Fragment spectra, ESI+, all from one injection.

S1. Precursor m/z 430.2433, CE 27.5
S (30-100%)	85.0290 [C4H5O2+] / 95.0860 [C7H11+] / 108.0811 [C7H10N+] / 119.1068 [C6H15O2+] / 207.1378 [C13H19O2+]
M (5-30%)	55.0186 [C3H3O+] / 57.0343 [C3H5O+] / 57.0707 [C4H9+] / 63.0448 [C2H7O2+] / 67.0551 [C5H7+] / 69.0342 [C4H5O+] / 70.0659 [C4H8N+] / 73.0291 [C3H5O2+] / 85.0654 [C5H9O+] / 86.0969 [C5H12N+] / 93.0703 [C7H9+] / 97.0287 [C5H5O2+] / 107.0858 [C8H11+] / 113.0601 [C6H9O2+] / 115.0391 [C5H7O3+] / 119.0860 [C9H11+] / 123.0805 [C8H11O+] / 127.0389 [C6H7O3+] / 133.0498 [C5H9O4+] / 135.1170 [C10H15+] / 145.0493 [C6H9O4+] / 149.0960 [C10H13O+] / 161.1325 [C12H17+] / 163.1120 [C11H15O+] / 165.1275 [C11H17O+] / 176.1069 [C11H14NO+] / 189.1270 [C13H17O+] / 225.1478 [C13H21O3+] / 232.1695 [C15H22NO+] / 250.1802 [C15H24NO2+] / 412.2330 [C21H34NO7+ (H2O lost)]
-> The ion is C21H36NO8+.

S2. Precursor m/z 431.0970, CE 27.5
S (30-100%)	287.0546 [C15H11O6+] / 341.1014 [C19H17O6+ (C2H2O4 lost)] / 367.0809 [C20H15O7+ (CH2O2 + H2O lost)] / 385.0910 [C20H17O8+ (CH2O2 lost)] / 413.0860 [C21H17O9+ (H2O lost)] / 431.0966 [precursor]
M (5-30%)	55.0551 [C4H7+] / 67.0550 [C5H7+] / 73.0291 [C3H5O2+] / 79.0550 [C6H7+] / 81.0705 [C6H9+] / 85.0290 [C4H5O2+] / 91.0546 [C7H7+] / 93.0702 [C7H9+] / 95.0857 [C7H11+] / 105.0703 [C8H9+] / 107.0862 [C8H11+] / 121.0283 [C7H5O2+] / 133.1014 [C10H13+] / 153.0181 [C7H5O4+] / 179.0341 [C9H7O4+] / 191.0338 [C10H7O4+] / 219.0285 [C11H7O5+] / 221.0444 [C11H9O5+] / 233.0433 / 245.0448 [C13H9O5+] / 247.0236 [C12H7O6+] / 269.1742 / 271.0604 [C15H11O5+] / 297.0385 [C16H9O6+] / 299.0549 [C16H11O6+] / 305.0288 [C14H9O8+] / 311.0911 [C18H15O5+] / 323.0903 / 339.0855 [C19H15O6+ (C2H4O4 lost)] / 369.0960 [C20H17O7+ (CH2O3 lost)]
-> The ion is C21H19O10+.

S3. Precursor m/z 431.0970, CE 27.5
S (30-100%)	287.0546 [C15H11O6+] / 341.1014 [C19H17O6+ (C2H2O4 lost)] / 367.0809 [C20H15O7+ (CH2O2 + H2O lost)] / 385.0910 [C20H17O8+ (CH2O2 lost)] / 413.0860 [C21H17O9+ (H2O lost)] / 431.0966 [precursor]
M (5-30%)	55.0551 [C4H7+] / 67.0550 [C5H7+] / 73.0291 [C3H5O2+] / 79.0550 [C6H7+] / 81.0705 [C6H9+] / 85.0290 [C4H5O2+] / 91.0546 [C7H7+] / 93.0702 [C7H9+] / 95.0857 [C7H11+] / 105.0703 [C8H9+] / 107.0862 [C8H11+] / 121.0283 [C7H5O2+] / 133.1014 [C10H13+] / 153.0181 [C7H5O4+] / 179.0341 [C9H7O4+] / 191.0338 [C10H7O4+] / 219.0285 [C11H7O5+] / 221.0444 [C11H9O5+] / 233.0433 / 245.0448 [C13H9O5+] / 247.0236 [C12H7O6+] / 269.1742 / 271.0604 [C15H11O5+] / 297.0385 [C16H9O6+] / 299.0549 [C16H11O6+] / 305.0288 [C14H9O8+] / 311.0911 [C18H15O5+] / 323.0903 / 339.0855 [C19H15O6+ (C2H4O4 lost)] / 369.0960 [C20H17O7+ (CH2O3 lost)]
-> The ion is C21H19O10+.
